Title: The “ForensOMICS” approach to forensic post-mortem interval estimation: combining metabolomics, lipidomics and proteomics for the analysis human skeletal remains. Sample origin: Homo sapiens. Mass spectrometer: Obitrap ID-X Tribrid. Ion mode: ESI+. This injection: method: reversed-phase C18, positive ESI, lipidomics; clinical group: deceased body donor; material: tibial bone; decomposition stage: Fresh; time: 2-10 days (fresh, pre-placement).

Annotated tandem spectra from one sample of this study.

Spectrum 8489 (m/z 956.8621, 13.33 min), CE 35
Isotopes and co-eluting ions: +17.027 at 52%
TOP: 657.5817 [C43H77O4+]. HIGH: 659.5966 [C43H79O4+] 631.5661 [C41H75O4+] 629.5501 [C41H73O4+] 603.5345 [C39H71O4+] 601.5180 [C39H69O4+]. MID: 752.4404 685.6115 [C45H81O4+] 677.7953 575.5062 371.8077 265.2517 [C18H33O+] 135.1167 [C10H15+] 121.1008 [C9H13+] 109.1009 [C8H13+]. LOW: 613.0100 271.7734 97.1008.
Call: Lipid: TG 58:4 (C61H110O6, [M+NH4]+).

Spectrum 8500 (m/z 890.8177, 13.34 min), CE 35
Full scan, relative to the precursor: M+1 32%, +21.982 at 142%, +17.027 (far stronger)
TOP: 591.5338 [C38H71O4+] 577.5187 [C37H69O4+]. HIGH: 617.5582 617.5125 603.5349 [C39H71O4+] 575.5030 [C37H67O4+] 573.4879. MID: 855.7435 764.3243 617.2482 605.5471 [C39H73O4+] 599.4998 589.5213 413.1360 369.1681 356.3631 318.0415 279.2314 [C18H31O2+].
Call: triacylglycerol; TG 53:2; C56H104O6; [M+NH4]+.

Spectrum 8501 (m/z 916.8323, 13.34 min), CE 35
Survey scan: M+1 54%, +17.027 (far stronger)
TOP: 617.5500 [C40H73O4+] 603.5342 [C39H71O4+]. MID: 723.0278 640.5861 [C39H78NO5+] 550.9301 265.9822 263.0181 248.8743 121.1013 [C9H13+] 119.9293 109.1011 [C8H13+] 107.0853 [C8H11+] 99.0403 95.0854 [C7H11+] 93.0696 [C7H9+]. LOW: 97.1009 95.0699.
Call: Level 3: TG 55:3 | C58H106O6 | [M+NH4]+. Only the total of carbons and double bonds is known.

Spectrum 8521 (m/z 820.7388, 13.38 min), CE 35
TOP: 549.4874 [C35H65O4+] 547.4713 [C35H63O4+] 521.4568 [C33H61O4+]. HIGH: 603.5368 577.5176 [C37H69O4+] 575.5048 177.1120 133.0857 89.0594. MID: 643.7501 610.4349 292.8446 226.1215 [C15H16NO+] 143.9092 120.8527 109.1012 [C8H13+] 95.0852 [C7H11+] 91.0673.
Call: Level 3: TG 48:2 | C51H94O6 | [M+NH4]+.

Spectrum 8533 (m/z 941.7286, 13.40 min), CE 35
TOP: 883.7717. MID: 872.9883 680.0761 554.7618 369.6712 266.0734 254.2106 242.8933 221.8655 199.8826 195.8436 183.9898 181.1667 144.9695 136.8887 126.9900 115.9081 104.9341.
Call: No annotation.

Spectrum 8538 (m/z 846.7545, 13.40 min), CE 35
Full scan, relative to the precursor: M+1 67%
TOP: 575.5028 [C37H67O4+] 547.4718 [C35H63O4+]. HIGH: 573.4888 [C37H65O4+] 549.4863 [C35H65O4+] 526.8262 109.1011 [C8H13+] 95.0853 [C7H11+]. MID: 614.9236 601.5184 [C39H69O4+] 594.1635 543.9778 338.8927 327.0080 308.3603 264.2910 241.1608 153.0564 142.1035.
Call: [M+NH4]+ of TG 50:3, C53H96O6 (rule-based lipid annotation).

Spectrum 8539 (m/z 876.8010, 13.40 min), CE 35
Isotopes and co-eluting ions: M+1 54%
TOP: 603.5346 [C39H71O4+] 577.5186 [C37H69O4+]. MID: 605.5468 [C39H73O4+] 576.5077 575.5041 [C37H67O4+] 265.2521 [C18H33O+] 133.0858 121.1010 [C9H13+] 97.1009 [C7H13+] 95.0853 [C7H11+]. LOW: 859.8723 859.6282 366.0536 313.3109 251.1852 178.8838 135.1166 109.1009.
Call: [M+NH4]+ of TG 52:2, C55H102O6 (rule-based lipid annotation).

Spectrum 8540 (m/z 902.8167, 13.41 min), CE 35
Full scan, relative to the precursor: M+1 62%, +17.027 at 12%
TOP: 603.5344 [C39H71O4+]. MID: 560.3453 265.2520 [C18H33O+] 135.1165 [C10H15+] 133.0858 95.0853 [C7H11+]. LOW: 612.1479 570.7466 567.8459 431.8324 335.0538 301.1062 109.8505 109.1007 97.1011 93.0832.
Call: Lipid: TG 54:3 (C57H104O6, [M+NH4]+).

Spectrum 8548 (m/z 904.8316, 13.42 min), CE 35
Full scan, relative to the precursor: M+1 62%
TOP: 605.5500 [C39H73O4+] 603.5344 [C39H71O4+]. MID: 265.2523 [C18H33O+] 95.0852 [C7H11+]. LOW: 631.5659 577.5184 135.1165 121.1008 109.1008 97.1008.
Call: triacylglycerol; TG 54:2; C57H106O6; [M+NH4]+. Sum composition; the individual chains are not resolved.

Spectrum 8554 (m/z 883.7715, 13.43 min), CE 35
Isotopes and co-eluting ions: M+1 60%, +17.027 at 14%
TOP: 883.7716 [precursor]. LOW: 627.5324 [C39H72NaO4+] 605.5505 [C39H73O4+] 601.5168 599.5005 [C37H68NaO4+] 579.5338 [C37H71O4+] 577.5186 [C37H69O4+] 95.0852 [C7H11+].
Call: C55H104NaO6+; most likely C55H104O6 as [M+Na]+. No structure assigned.

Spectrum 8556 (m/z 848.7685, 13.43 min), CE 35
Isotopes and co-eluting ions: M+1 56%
TOP: 575.5028 [C37H67O4+] 549.4873 [C35H65O4+]. HIGH: 603.5347 [C39H71O4+] 577.5179 [C37H69O4+]. MID: 575.5464 563.5391 [C37H71O3+] 551.5029 [C35H67O4+] 506.9648 265.2519 [C18H33O+] 186.0577 149.1328 [C11H17+] 135.1165 [C10H15+] 133.0859 121.1009 [C9H13+] 109.1009 [C8H13+] 97.1010 [C7H13+] 95.0852 [C7H11+] 89.0596.
Call: Level 3: TG 50:2 | C53H98O6 | [M+NH4]+.

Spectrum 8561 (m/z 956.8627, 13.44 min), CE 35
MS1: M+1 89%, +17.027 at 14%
TOP: 659.5965 [C43H79O4+] 657.5812 [C43H77O4+]. HIGH: 631.5652 [C41H75O4+] 629.5500 [C41H73O4+] 603.5358 [C39H71O4+] 601.5195 [C39H69O4+]. MID: 930.5008 694.5227 616.9982 480.2394 450.2899 369.1917 242.7293 228.7960 167.1902 149.9216 135.1164 [C10H15+] 121.1010 [C9H13+].
Call: [M+NH4]+ of TG 58:4, C61H110O6 (rule-based lipid annotation).

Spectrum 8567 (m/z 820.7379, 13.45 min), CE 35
TOP: 549.4877 [C35H65O4+] 547.4720 [C35H63O4+] 521.4566 [C33H61O4+]. HIGH: 803.5730 699.0229 635.3829 603.5334 [C39H71O4+] 577.5189 [C37H69O4+] 575.5035 [C37H67O4+] 493.6978 393.6948 349.3077 133.0857 89.0594. MID: 244.0567 240.1111 121.1597 95.0854 [C7H11+].
Call: C51H98NO6+; most likely C51H94O6 as [M+NH4]+. No structure assigned. Class: Glycerolipids.

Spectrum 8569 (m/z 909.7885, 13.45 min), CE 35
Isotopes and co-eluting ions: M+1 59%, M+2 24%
TOP: 909.7867 [precursor]. MID: 627.5323. LOW: 625.5169 [C39H70NaO4+] 605.5502 [C39H73O4+] 603.5328 265.2530 [C18H33O+] 177.1117 133.0858 101.0900 101.0857 97.1008 [C7H13+] 95.0852 [C7H11+].
Call: C57H106NaO6+; most likely C57H106O6 as [M+Na]+. No structure assigned. Class: Glycerolipids.

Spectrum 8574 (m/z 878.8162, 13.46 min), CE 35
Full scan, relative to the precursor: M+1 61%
TOP: 605.5503 [C39H73O4+] 579.5344 [C37H71O4+] 577.5187 [C37H69O4+]. MID: 265.2523 [C18H33O+] 109.1009 [C8H13+] 95.0853 [C7H11+]. LOW: 607.5649 341.3055 135.1164 123.1166 121.1009 97.1009.
Call: [M+NH4]+ of TG 52:1, C55H104O6 (rule-based lipid annotation).

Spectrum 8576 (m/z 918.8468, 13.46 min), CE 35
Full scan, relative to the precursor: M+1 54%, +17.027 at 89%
TOP: 619.5661 [C40H75O4+]. HIGH: 631.5660 [C41H75O4+] 603.5350 [C39H71O4+] 591.5347 [C38H71O4+]. MID: 883.7707 622.1089 601.5185 505.8968 457.5193 293.2842 [C20H37O+] 265.2524 [C18H33O+] 121.1012 [C9H13+] 109.1008 [C8H13+] 97.1010 [C7H13+] 95.0852 [C7H11+]. LOW: 867.6975 836.8364 135.1167.
Call: triacylglycerol; TG 55:2; C58H108O6; [M+NH4]+.

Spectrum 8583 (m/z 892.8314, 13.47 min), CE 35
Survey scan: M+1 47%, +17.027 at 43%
TOP: 605.5500 [C39H73O4+] 593.5492 [C38H73O4+] 591.5345 [C38H71O4+]. HIGH: 619.5652 [C40H75O4+] 577.5179 [C37H69O4+] 565.5187 [C36H69O4+] 95.0853 [C7H11+]. MID: 601.5190 592.5372 579.5309 575.5026 265.2524 [C18H33O+] 247.8964 133.0857 123.1165 [C9H15+] 121.1009 [C9H13+] 109.1009 [C8H13+] 97.1009 [C7H13+].
Call: triacylglycerol; TG 53:1; C56H106O6; [M+NH4]+.

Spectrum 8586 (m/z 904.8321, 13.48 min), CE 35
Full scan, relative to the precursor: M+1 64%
TOP: 605.5500 [C39H73O4+] 603.5345 [C39H71O4+]. MID: 631.5665 [C41H75O4+] 607.5660 [C39H75O4+] 265.2524 [C18H33O+] 135.1166 [C10H15+] 109.1009 [C8H13+] 95.0852 [C7H11+]. LOW: 577.5195 339.2902 123.1166 121.1008 97.1008 93.0696.
Call: [M+NH4]+ of TG 54:2, C57H106O6 (rule-based lipid annotation).

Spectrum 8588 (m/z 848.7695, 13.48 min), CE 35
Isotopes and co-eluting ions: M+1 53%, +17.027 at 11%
TOP: 575.5031 [C37H67O4+] 549.4871 [C35H65O4+]. HIGH: 577.5179 [C37H69O4+] 95.0853 [C7H11+]. MID: 603.5345 [C39H71O4+] 575.5487 549.5212 [C36H69O3+] 417.7820 186.0579 135.1166 [C10H15+] 133.0858 123.1166 [C9H15+] 121.1010 [C9H13+] 109.1010 [C8H13+] 105.0698 [C8H9+] 97.1010 [C7H13+] 93.0695 [C7H9+] 89.0595.
Call: Level 3: TG 50:2 | C53H98O6 | [M+NH4]+.

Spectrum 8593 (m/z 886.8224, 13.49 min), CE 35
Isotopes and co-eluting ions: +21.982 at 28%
TOP: 603.5345 [C39H71O4+]. HIGH: 601.5184 [C39H69O4+]. MID: 629.5507 [C41H73O4+] 575.5043 [C37H67O4+] 266.2842 [C18H36N+] 265.2524 [C18H33O+] 95.0852 [C7H11+]. LOW: 809.7541 575.8859 481.4119 425.3267 320.8611 291.7093 289.1769 223.1516 211.8950 121.1012 109.1011.
Call: Best ion formula, uncertain: C57H108NO5+.

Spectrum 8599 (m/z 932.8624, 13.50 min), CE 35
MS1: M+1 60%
TOP: 633.5767 603.5330 [C39H71O4+]. HIGH: 635.5876 632.5682 631.5629 [C41H75O4+] 605.5427 604.5383. MID: 649.1021 646.7733 630.5515 607.5550 606.5531 537.6876 349.3787 292.7177 109.1007 [C8H13+] 97.1008 [C7H13+] 95.0853 [C7H11+].
Call: triacylglycerol; TG 56:2; C59H110O6; [M+NH4]+. Only the total of carbons and double bonds is known.

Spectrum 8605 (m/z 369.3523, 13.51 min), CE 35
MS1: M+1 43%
TOP: 369.3521 [precursor]. HIGH: 175.1479 [C13H19+] 161.1322 [C12H17+] 149.1322 [C11H17+] 147.1166 [C11H15+] 135.1166 [C10H15+] 133.1009 [C10H13+] 109.1010 [C8H13+] 107.0854 [C8H11+] 105.0698 [C8H9+] 95.0853 [C7H11+] 93.0697 [C7H9+] 81.0697 [C6H9+]. MID: 189.1636 [C14H21+] 131.0854 [C10H11+] 123.1166 [C9H15+] 121.1010 [C9H13+] 119.0850 [C9H11+].
Call: The ion is C27H45+. Class: Steroids and steroid derivatives.

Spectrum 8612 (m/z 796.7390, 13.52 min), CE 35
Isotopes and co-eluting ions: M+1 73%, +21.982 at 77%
TOP: 523.4721 [C33H63O4+]. HIGH: 771.8981 657.2582 627.8191 551.5000 [C35H67O4+] 537.4879 [C34H65O4+] 472.3447 386.4738 339.7524 241.2924 227.2001 [C14H27O2+] 146.9968. MID: 89.0591.
Call: [M+NH4]+ of TG 46:0, C49H94O6 (rule-based lipid annotation).

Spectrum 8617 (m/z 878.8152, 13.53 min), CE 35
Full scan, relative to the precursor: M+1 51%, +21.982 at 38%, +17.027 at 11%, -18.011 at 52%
TOP: 605.5500 [C39H73O4+] 579.5336 [C37H71O4+] 577.5189 [C37H69O4+]. HIGH: 578.5211. MID: 604.5383 265.2528 [C18H33O+] 177.1116 135.1165 [C10H15+] 133.0855 123.1164 [C9H15+] 121.1009 [C9H13+] 109.1009 [C8H13+] 97.1009 [C7H13+] 95.0852 [C7H11+]. LOW: 607.5674 549.4903 403.2785 111.1167.
Call: Level 3: TG 52:1 | C55H104O6 | [M+NH4]+.

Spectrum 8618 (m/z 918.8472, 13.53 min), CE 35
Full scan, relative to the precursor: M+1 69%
TOP: 619.5655 [C40H75O4+]. HIGH: 603.5343 [C39H71O4+] 591.5341 [C38H71O4+]. MID: 645.5827 [C42H77O4+] 631.5652 [C41H75O4+] 617.5496 [C40H73O4+] 605.5497 [C39H73O4+] 265.2524 [C18H33O+] 109.1008 [C8H13+] 95.0852 [C7H11+]. LOW: 601.5206 577.5190 247.2419 135.1164 123.1165 121.1009 97.1009.
Call: Level 3: TG 55:2 | C58H108O6 | [M+NH4]+.

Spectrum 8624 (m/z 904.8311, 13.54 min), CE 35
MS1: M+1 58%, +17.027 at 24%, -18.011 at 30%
TOP: 605.5496 [C39H73O4+] 603.5345 [C39H71O4+]. MID: 631.5651 [C41H75O4+] 607.5659 [C39H75O4+] 604.5376 577.5179 [C37H69O4+] 265.2526 [C18H33O+] 109.1008 [C8H13+] 95.0852 [C7H11+]. LOW: 887.6638 575.5034 339.2894 149.1321 135.1165 133.0855 121.1008 97.1008 93.0696.
Call: [M+NH4]+ of TG 54:2, C57H106O6 (rule-based lipid annotation). Only the total of carbons and double bonds is known.

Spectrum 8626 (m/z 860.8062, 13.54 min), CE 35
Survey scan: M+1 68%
TOP: 603.5342 [C39H71O4+] 575.5029 [C37H67O4+]. HIGH: 577.5179 [C37H69O4+]. MID: 843.6364 265.2520 [C18H33O+] 240.2678 [C16H34N+] 177.1120 133.0855 109.1008 [C8H13+] 97.1009 [C7H13+] 95.0852 [C7H11+]. LOW: 341.3402 330.3435 268.3008 165.1637 135.1166 121.1010 93.0696.
Call: C55H106NO5+; most likely C55H102O5 as [M+NH4]+. No structure assigned. Class: Glycerolipids.

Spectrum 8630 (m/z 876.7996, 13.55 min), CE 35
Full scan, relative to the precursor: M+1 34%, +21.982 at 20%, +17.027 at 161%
TOP: 603.5338 [C39H71O4+] 577.5181 [C37H69O4+]. MID: 265.2520 [C18H33O+] 95.0853 [C7H11+]. LOW: 605.5465 578.5217 576.5080 575.5036 339.2894 135.1167 133.0856 121.1009 109.1010.
Call: Level 3: TG 52:2 | C55H102O6 | [M+NH4]+.

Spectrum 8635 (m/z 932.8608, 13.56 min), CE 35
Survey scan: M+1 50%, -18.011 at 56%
TOP: 633.5780 [C41H77O4+] 615.4990 603.5332 [C39H71O4+]. HIGH: 917.9126 605.5424 557.0330 471.2724 267.1423 251.1391 187.1760 170.8363 109.1011 [C8H13+].
Call: [M+NH4]+ of TG 56:2, C59H110O6 (rule-based lipid annotation).
